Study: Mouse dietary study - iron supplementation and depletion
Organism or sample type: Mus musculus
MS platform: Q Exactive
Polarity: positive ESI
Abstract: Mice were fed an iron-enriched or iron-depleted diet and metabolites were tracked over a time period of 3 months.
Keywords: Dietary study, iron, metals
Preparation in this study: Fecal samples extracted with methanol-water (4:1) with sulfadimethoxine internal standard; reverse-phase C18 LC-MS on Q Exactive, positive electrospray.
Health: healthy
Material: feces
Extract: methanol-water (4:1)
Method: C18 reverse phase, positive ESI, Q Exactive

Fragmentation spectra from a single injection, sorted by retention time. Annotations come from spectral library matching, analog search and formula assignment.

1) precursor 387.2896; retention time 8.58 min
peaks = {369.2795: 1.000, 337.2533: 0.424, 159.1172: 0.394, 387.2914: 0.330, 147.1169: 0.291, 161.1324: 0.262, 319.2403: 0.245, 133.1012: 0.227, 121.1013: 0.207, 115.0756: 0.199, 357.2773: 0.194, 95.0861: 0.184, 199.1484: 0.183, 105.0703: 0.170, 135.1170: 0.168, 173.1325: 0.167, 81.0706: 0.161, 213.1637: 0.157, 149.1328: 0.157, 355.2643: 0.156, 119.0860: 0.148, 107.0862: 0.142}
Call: The ion is C25H39O3+. Likely class: Steroids and steroid derivatives.
Peaks: 387.2914: precursor; 369.2795: C25H37O2+; 355.2643: C24H35O2+; 337.2533: C24H33O+; 213.1637: C16H21+; 199.1484: C15H19+; 173.1325: C13H17+; 161.1324: C12H17+; 159.1172: C12H15+; 149.1328: C11H17+; 147.1169: C11H15+; 135.1170: C10H15+; 133.1012: C10H13+; 121.1013: C9H13+; 119.0860: C9H11+; 115.0756: C6H11O2+; 107.0862: C8H11+; 105.0703: C8H9+; 95.0861: C7H11+; 81.0706: C6H9+

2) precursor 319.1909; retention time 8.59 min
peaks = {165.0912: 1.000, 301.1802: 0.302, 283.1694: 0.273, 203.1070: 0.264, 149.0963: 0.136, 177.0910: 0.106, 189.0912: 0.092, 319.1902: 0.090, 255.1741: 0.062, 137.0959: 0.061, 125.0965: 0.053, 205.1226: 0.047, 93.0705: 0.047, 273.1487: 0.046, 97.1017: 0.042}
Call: The ion is C19H27O4+.
Peaks: 319.1902: precursor; 301.1802: C19H25O3+; 283.1694: C19H23O2+; 273.1487: C17H21O3+; 255.1741: C18H23O+; 205.1226: C13H17O2+; 203.1070: C13H15O2+; 189.0912: C12H13O2+; 177.0910: C11H13O2+; 165.0912: C10H13O2+; 149.0963: C10H13O+; 137.0959: C9H13O+; 125.0965: C8H13O+; 97.1017: C7H13+; 93.0705: C7H9+

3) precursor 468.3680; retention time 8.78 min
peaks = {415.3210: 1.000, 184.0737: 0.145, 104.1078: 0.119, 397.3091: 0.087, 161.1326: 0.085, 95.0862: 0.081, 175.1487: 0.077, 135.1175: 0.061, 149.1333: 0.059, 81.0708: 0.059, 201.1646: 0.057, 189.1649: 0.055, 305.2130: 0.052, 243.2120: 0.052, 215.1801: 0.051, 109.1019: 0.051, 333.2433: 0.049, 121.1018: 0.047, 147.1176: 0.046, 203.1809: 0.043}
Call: The ion is C27H50NO5+.
Peaks: 415.3210: C27H43O3+; 397.3091: C27H41O2+; 243.2120: C18H27+; 215.1801: C16H23+; 203.1809: C15H23+; 201.1646: C15H21+; 189.1649: C14H21+; 184.0737: C9H12O4+•; 175.1487: C13H19+; 161.1326: C12H17+; 149.1333: C11H17+; 147.1176: C11H15+; 135.1175: C10H15+; 121.1018: C9H13+; 109.1019: C8H13+; 95.0862: C7H11+; 81.0708: C6H9+

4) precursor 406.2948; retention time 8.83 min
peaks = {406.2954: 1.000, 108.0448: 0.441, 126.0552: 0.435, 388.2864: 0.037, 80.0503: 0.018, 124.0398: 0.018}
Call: C24H40NO4+; most likely C24H39NO4 as [M+H]+. No structure assigned.
Peaks: 406.2954: precursor; 388.2864: C24H38NO3+; 126.0552: C6H8NO2+; 124.0398: C6H6NO2+; 108.0448: C6H6NO+; 80.0503: C5H6N+

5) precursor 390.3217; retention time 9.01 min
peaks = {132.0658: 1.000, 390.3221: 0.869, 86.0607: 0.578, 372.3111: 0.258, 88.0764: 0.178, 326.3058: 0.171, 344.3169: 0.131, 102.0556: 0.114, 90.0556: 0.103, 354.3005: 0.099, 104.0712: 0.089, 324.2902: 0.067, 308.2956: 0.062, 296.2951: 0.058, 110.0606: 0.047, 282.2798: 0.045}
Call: C21H44NO5+; most likely C21H43NO5 as [M+H]+. No structure assigned.
Peaks: 390.3221: precursor; 372.3111: C21H42NO4+; 354.3005: C21H40NO3+; 344.3169: C20H42NO3+; 326.3058: C20H40NO2+; 324.2902: C20H38NO2+; 308.2956: C20H38NO+; 296.2951: C19H38NO+; 282.2798: C18H36NO+; 132.0658: C5H10NO3+; 110.0606: C6H8NO+; 104.0712: C4H10NO2+; 102.0556: C4H8NO2+; 90.0556: C3H8NO2+; 88.0764: C4H10NO+; 86.0607: C4H8NO+
Chance of each structure for C21H43NO5 [M+H]+: CCCCCCCCCCCCCCC(O)C(O)C(CO)NC(C)C(=O)O (in silico), p=0.18; not listed, p=0.82

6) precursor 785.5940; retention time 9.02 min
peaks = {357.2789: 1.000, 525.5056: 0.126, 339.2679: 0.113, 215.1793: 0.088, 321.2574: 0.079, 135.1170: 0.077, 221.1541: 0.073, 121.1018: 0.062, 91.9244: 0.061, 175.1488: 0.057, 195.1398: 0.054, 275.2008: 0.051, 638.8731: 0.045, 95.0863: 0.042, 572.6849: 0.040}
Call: The ion is C48H81O8+.
Peaks: 525.5056: C37H65O+; 357.2789: C24H37O2+; 339.2679: C24H35O+; 321.2574: C24H33+; 275.2008: C18H27O2+; 221.1541: C14H21O2+; 215.1793: C16H23+; 175.1488: C13H19+; 135.1170: C10H15+; 121.1018: C9H13+; 95.0863: C7H11+

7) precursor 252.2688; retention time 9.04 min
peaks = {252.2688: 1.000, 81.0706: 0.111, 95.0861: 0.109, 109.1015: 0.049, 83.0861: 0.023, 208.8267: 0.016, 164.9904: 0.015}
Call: The ion is C17H34N+.
Peaks: 252.2688: precursor; 109.1015: C8H13+; 95.0861: C7H11+; 83.0861: C6H11+; 81.0706: C6H9+

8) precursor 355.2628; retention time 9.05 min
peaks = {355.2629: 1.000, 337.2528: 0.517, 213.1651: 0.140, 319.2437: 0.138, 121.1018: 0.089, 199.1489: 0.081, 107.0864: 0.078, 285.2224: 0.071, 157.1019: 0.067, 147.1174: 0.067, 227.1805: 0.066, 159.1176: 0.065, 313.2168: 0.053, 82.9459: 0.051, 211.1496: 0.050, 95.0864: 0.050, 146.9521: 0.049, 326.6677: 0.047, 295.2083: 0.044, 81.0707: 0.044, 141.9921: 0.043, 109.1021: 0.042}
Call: The ion is C24H35O2+.
Peaks: 355.2629: precursor; 337.2528: C24H33O+; 319.2437: C24H31+; 313.2168: C21H29O2+; 285.2224: C20H29O+; 227.1805: C17H23+; 213.1651: C16H21+; 211.1496: C16H19+; 199.1489: C15H19+; 159.1176: C12H15+; 157.1019: C12H13+; 147.1174: C11H15+; 121.1018: C9H13+; 109.1021: C8H13+; 107.0864: C8H11+; 95.0864: C7H11+; 81.0707: C6H9+

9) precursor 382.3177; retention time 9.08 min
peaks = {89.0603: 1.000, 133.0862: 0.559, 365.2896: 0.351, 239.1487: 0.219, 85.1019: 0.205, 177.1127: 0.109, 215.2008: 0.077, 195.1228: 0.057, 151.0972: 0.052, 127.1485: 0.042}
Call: C19H44NO6+; most likely C19H40O6 as [M+NH4]+. No structure assigned.
Peaks: 365.2896: C19H41O6+; 239.1487: C10H23O6+; 195.1228: C8H19O5+; 177.1127: C8H17O4+; 151.0972: C6H15O4+; 133.0862: C6H13O3+; 127.1485: C9H19+; 89.0603: C4H9O2+; 85.1019: C6H13+
Chance of each structure for C19H40O6 [M+NH4]+: 3,6,9,12,15-Pentaoxatetracosan-1-ol, CCCCCCCCCOCCOCCOCCOCCOCCO, p=0.30; CC(C)CCCCCCOCCOCCOCCOCCOCCO, p=0.05; CCCCCC(C)CCOCCOCCOCCOCCOCCO, p=0.03; not listed, p=0.62

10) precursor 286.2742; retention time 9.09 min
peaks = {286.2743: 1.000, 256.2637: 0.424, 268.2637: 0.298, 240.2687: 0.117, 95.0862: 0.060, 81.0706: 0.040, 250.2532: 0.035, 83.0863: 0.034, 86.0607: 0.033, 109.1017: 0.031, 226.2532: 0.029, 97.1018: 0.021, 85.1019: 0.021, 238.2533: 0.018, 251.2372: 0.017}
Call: The ion is C17H36NO2+.
Peaks: 286.2743: precursor; 268.2637: C17H34NO+; 256.2637: C16H34NO+; 251.2372: C17H31O+; 250.2532: C17H32N+; 240.2687: C16H34N+; 238.2533: C16H32N+; 226.2532: C15H32N+; 109.1017: C8H13+; 97.1018: C7H13+; 95.0862: C7H11+; 86.0607: C4H8NO+; 85.1019: C6H13+; 83.0863: C6H11+; 81.0706: C6H9+

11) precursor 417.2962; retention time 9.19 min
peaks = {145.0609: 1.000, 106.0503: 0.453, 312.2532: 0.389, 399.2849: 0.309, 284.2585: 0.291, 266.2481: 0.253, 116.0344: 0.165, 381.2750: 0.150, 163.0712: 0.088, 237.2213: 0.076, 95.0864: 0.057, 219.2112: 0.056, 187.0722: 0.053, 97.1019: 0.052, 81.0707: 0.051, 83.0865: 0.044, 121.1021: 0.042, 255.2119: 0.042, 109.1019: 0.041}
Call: C21H41N2O6+; most likely C21H40N2O6 as [M+H]+. No structure assigned. Likely class: Carboxylic acids and derivatives.
Peaks: 399.2849: C21H39N2O5+; 381.2750: C21H37N2O4+; 312.2532: C18H34NO3+; 284.2585: C17H34NO2+; 266.2481: C17H32NO+; 255.2119: C19H27+; 237.2213: C16H29O+; 219.2112: C16H27+; 187.0722: C7H11N2O4+; 163.0712: C5H11N2O4+; 145.0609: C5H9N2O3+; 121.1021: C9H13+; 116.0344: C4H6NO3+; 109.1019: C8H13+; 106.0503: C3H8NO3+; 97.1019: C7H13+; 95.0864: C7H11+; 83.0865: C6H11+; 81.0707: C6H9+
Chance of each structure for C21H40N2O6 [M+H]+: CCCCCCCCCCCCCC(O)CC(=O)NCC(=O)NC(CO)C(=O)O (in silico), p=0.15; CC(C)CCCCCCCCCCC(O)CC(=O)NCC(=O)NC(CO)C(=O)O (in silico), p=0.06; not listed, p=0.79

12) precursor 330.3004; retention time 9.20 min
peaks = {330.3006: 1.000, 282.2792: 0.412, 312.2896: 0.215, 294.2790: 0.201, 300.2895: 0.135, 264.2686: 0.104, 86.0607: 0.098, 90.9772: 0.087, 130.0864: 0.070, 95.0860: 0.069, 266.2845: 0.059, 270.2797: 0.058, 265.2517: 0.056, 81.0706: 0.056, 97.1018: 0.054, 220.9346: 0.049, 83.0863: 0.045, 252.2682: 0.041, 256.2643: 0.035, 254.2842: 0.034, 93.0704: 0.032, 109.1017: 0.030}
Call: The ion is C19H40NO3+.
Peaks: 330.3006: precursor; 312.2896: C19H38NO2+; 300.2895: C18H38NO2+; 294.2790: C19H36NO+; 282.2792: C18H36NO+; 270.2797: C17H36NO+; 266.2845: C18H36N+; 264.2686: C18H34N+; 256.2643: C16H34NO+; 254.2842: C17H36N+; 252.2682: C17H34N+; 130.0864: C6H12NO2+; 109.1017: C8H13+; 97.1018: C7H13+; 95.0860: C7H11+; 93.0704: C7H9+; 86.0607: C4H8NO+; 83.0863: C6H11+; 81.0706: C6H9+

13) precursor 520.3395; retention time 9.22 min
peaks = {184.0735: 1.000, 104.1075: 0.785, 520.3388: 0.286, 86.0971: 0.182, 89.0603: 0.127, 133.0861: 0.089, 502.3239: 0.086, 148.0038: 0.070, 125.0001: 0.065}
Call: Level 3: LPC 18:2 | C26H50NO7P | [M+H]+. Double-bond position and branching are not determined.
Peaks: 520.3388: precursor; 184.0735: C5H15NO4P+; 125.0001: C2H6O4P+; 104.1075: C5H14NO+; 86.0971: C5H12N+

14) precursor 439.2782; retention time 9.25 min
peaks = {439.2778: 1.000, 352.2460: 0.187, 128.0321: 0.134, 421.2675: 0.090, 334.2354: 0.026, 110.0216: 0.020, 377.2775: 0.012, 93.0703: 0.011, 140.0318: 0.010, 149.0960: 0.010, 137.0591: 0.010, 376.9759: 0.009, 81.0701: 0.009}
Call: C21H40N2NaO6+; most likely C21H40N2O6 as [M+Na]+. No structure assigned. Likely class: Carboxylic acids and derivatives.
Peaks: 439.2778: precursor; 421.2675: C21H38N2NaO5+; 377.2775: C20H38N2NaO3+; 352.2460: C18H35NNaO4+; 334.2354: C18H33NNaO3+; 149.0960: C10H13O+; 140.0318: C4H7NNaO3+; 137.0591: C8H9O2+; 128.0321: C3H7NNaO3+; 110.0216: C3H5NNaO2+; 93.0703: C7H9+; 81.0701: C6H9+
Chance of each structure for C21H40N2O6 [M+Na]+: CCCCCCCCCCCCCC(O)CC(=O)NCC(=O)NC(CO)C(=O)O (in silico), p=0.07; CC(C)CCCCCCCCCCC(O)CC(=O)NCC(=O)NC(CO)C(=O)O (in silico), p=0.05; not listed, p=0.88

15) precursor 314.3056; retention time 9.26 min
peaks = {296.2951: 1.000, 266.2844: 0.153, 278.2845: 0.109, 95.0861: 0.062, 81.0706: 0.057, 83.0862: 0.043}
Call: C19H40NO2+; most likely C19H39NO2 as [M+H]+. No structure assigned.
Peaks: 296.2951: C19H38NO+; 278.2845: C19H36N+; 266.2844: C18H36N+; 95.0861: C7H11+; 83.0862: C6H11+; 81.0706: C6H9+

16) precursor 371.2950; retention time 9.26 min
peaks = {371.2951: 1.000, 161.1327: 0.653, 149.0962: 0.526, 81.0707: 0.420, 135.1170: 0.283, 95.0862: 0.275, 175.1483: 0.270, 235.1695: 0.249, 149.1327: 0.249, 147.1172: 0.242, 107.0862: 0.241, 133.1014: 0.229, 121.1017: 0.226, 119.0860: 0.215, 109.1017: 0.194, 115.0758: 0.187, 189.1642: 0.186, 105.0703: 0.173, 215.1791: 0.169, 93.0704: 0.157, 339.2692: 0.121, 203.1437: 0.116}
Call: The ion is C25H39O2+. Likely class: Steroids and steroid derivatives.
Peaks: 371.2951: precursor; 339.2692: C24H35O+; 235.1695: C15H23O2+; 215.1791: C16H23+; 203.1437: C14H19O+; 189.1642: C14H21+; 175.1483: C13H19+; 161.1327: C12H17+; 149.1327: C11H17+; 149.0962: C10H13O+; 147.1172: C11H15+; 135.1170: C10H15+; 133.1014: C10H13+; 121.1017: C9H13+; 119.0860: C9H11+; 115.0758: C6H11O2+; 109.1017: C8H13+; 107.0862: C8H11+; 105.0703: C8H9+; 95.0862: C7H11+; 93.0704: C7H9+; 81.0707: C6H9+

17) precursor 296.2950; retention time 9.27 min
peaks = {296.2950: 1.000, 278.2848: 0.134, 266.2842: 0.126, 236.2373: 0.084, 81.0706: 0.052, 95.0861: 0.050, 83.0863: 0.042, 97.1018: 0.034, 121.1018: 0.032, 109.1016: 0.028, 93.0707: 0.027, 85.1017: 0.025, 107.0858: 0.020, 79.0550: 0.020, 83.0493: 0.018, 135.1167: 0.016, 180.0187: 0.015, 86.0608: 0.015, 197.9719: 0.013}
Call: The ion is C19H38NO+.
Peaks: 296.2950: precursor; 278.2848: C19H36N+; 266.2842: C18H36N+; 236.2373: C16H30N+; 135.1167: C10H15+; 121.1018: C9H13+; 109.1016: C8H13+; 107.0858: C8H11+; 97.1018: C7H13+; 95.0861: C7H11+; 93.0707: C7H9+; 86.0608: C4H8NO+; 85.1017: C6H13+; 83.0863: C6H11+; 83.0493: C5H7O+; 81.0706: C6H9+; 79.0550: C6H7+

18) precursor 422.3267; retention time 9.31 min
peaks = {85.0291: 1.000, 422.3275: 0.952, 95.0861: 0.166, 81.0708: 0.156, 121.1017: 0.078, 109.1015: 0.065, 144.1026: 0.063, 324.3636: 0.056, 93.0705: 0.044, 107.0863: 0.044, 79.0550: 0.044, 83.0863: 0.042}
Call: The ion is C25H44NO4+.
Peaks: 422.3275: precursor; 144.1026: C7H14NO2+; 121.1017: C9H13+; 109.1015: C8H13+; 107.0863: C8H11+; 95.0861: C7H11+; 93.0705: C7H9+; 85.0291: C4H5O2+; 83.0863: C6H11+; 81.0708: C6H9+; 79.0550: C6H7+

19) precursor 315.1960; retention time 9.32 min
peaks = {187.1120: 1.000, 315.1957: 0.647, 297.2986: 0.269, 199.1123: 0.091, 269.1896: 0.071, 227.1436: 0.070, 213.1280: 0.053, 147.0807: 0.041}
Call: Level 2: 1,4a-dimethyl-9-oxo-7-propan-2-yl-3,4,10,10a-tetrahydro-2H-phenanthrene-1-carboxylic acid | C20H26O3 | [M+H]+ | CC(C)c1ccc2c(c1)C(=O)CC1C(C)(C(=O)O)CCCC21C No standard was run, so an isomer is possible.
Peaks: 315.1957: precursor; 269.1896: C19H25O+; 227.1436: C16H19O+; 213.1280: C15H17O+; 199.1123: C14H15O+; 187.1120: C13H15O+; 147.0807: C10H11O+

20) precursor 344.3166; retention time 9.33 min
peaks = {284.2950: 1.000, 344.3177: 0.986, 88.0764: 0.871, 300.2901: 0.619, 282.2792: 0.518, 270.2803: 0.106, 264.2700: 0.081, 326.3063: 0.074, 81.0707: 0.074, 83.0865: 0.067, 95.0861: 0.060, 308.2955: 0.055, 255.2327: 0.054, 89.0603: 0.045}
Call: The ion is C20H42NO3+.
Peaks: 344.3177: precursor; 326.3063: C20H40NO2+; 308.2955: C20H38NO+; 300.2901: C18H38NO2+; 284.2950: C18H38NO+; 282.2792: C18H36NO+; 270.2803: C17H36NO+; 264.2700: C18H34N+; 255.2327: C16H31O2+; 95.0861: C7H11+; 88.0764: C4H10NO+; 83.0865: C6H11+; 81.0707: C6H9+

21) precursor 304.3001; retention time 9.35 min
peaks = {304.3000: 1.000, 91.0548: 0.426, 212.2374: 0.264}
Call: [M]+ of C21H38N: Benzododecinium, CCCCCCCCCCCC[N+](C)(C)Cc1ccccc1, or an isomer much like it.
Peaks: 304.3000: precursor; 212.2374: C14H30N+; 91.0548: C7H7+
Chance of each structure for C21H38N [M]+: Benzododecinium, CCCCCCCCCCCC[N+](C)(C)Cc1ccccc1, p=0.97; not listed, p=0.03

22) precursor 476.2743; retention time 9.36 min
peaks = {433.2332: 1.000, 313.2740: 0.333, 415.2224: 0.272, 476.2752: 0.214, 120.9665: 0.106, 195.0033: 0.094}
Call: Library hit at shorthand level: LPE 16:0 | C21H44NO7P | [M+Na]+.
Peaks: 476.2752: precursor; 433.2332: C19H39NaO7P+; 415.2224: C19H37NaO6P+; 313.2740: C19H37O3+; 195.0033: C3H9NaO6P+

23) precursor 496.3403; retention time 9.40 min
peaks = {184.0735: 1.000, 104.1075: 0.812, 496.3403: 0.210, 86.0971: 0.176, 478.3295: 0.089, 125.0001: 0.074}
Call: [M+H]+ of LPC 16:0, C24H50NO7P (rule-based lipid annotation). The spectrum gives chain length, not branching or attachment site.
Peaks: 496.3403: precursor; 478.3295: C24H49NO6P+; 184.0735: C5H15NO4P+; 125.0001: C2H6O4P+; 104.1075: C5H14NO+; 86.0971: C5H12N+

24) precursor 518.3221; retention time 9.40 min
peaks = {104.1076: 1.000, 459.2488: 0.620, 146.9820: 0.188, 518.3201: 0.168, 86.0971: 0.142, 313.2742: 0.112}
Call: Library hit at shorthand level: LPC 16:0 | C24H50NO7P | [M+Na]+.
Peaks: 518.3201: precursor; 459.2488: C21H41NaO7P+; 313.2742: C19H37O3+; 146.9820: C2H5NaO4P+; 104.1076: C5H14NO+; 86.0971: C5H12N+

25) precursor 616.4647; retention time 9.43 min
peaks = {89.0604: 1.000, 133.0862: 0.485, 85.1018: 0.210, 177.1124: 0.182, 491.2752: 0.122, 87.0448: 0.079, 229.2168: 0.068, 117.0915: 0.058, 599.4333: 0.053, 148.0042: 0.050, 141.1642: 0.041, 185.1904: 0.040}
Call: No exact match. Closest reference: Polidocanol, CCCCCCCCCCCCOCCOCCOCCOCCOCCOCCOCCOCCOCCO ([M+NH4]+ 600.4681), shifted by +15.9949 (+O). That gives C30H62O11 ([M+NH4]+). The scaffold is a hypothesis.
Peaks: 229.2168: C14H29O2+; 185.1904: C12H25O+; 177.1124: C8H17O4+; 133.0862: C6H13O3+; 117.0915: C6H13O2+; 89.0604: C4H9O2+; 87.0448: C4H7O2+; 85.1018: C6H13+
